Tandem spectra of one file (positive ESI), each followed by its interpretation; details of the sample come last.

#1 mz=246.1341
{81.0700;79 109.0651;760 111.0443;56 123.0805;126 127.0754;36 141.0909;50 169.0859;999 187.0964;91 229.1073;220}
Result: Composition C11H20NO5+; not identified further. Eluted at 264 s.

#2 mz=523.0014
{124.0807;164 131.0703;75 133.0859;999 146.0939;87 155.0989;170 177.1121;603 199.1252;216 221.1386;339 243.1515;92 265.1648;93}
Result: No confident match or formula. Eluted at 266 s.

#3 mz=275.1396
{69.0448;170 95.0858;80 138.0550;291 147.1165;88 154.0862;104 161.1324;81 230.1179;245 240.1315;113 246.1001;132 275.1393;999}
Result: Likely formula C15H18N2O3 ([M+H]+, ion C15H19N2O3+). Eluted at 267 s.

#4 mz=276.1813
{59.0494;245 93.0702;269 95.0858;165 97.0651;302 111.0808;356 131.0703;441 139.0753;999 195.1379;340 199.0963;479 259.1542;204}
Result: Composition C13H26NO5+; not identified further. Eluted at 268 s.

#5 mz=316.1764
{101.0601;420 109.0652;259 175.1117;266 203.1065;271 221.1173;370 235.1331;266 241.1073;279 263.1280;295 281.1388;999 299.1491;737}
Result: Composition C15H26NO6+; not identified further. Eluted at 268 s.

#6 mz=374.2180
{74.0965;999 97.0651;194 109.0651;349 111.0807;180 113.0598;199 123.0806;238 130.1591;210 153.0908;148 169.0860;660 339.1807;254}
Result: Composition C18H32NO7+; not identified further. Eluted at 269 s.

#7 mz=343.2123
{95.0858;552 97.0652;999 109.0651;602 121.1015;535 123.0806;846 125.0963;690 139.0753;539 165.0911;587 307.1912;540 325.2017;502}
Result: Best ion formula, uncertain: C18H31O6+. Eluted at 270 s.

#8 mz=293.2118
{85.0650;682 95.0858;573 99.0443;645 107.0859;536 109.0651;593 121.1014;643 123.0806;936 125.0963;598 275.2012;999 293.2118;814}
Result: Composition C18H29O3+; not identified further. Eluted at 272 s.

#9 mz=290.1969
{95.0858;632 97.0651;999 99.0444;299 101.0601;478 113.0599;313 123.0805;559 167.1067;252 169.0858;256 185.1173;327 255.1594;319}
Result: Likely formula C14H24O5 ([M+NH4]+, ion C14H28NO5+). Eluted at 272 s.

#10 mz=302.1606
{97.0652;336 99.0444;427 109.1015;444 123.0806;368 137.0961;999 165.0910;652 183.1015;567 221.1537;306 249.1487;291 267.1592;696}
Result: Composition C14H24NO6+; not identified further. Eluted at 272 s.

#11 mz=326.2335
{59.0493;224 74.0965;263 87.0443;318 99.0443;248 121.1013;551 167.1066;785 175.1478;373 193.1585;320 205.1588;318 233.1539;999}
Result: Composition C18H32NO4+; not identified further. Eluted at 273 s.

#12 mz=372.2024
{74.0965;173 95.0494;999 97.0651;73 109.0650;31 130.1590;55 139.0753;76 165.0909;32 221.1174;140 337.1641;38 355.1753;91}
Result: Composition C18H30NO7+; not identified further. Eluted at 274 s.

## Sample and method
Organism listed for the study: Cyanobacteria
Acquired on: Q Exactive
Study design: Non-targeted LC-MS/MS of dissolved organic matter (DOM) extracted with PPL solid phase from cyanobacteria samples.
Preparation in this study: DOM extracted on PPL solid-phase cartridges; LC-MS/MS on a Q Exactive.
Material: dissolved organic matter PPL extract
Extract: PPL solid phase extraction
Dataset: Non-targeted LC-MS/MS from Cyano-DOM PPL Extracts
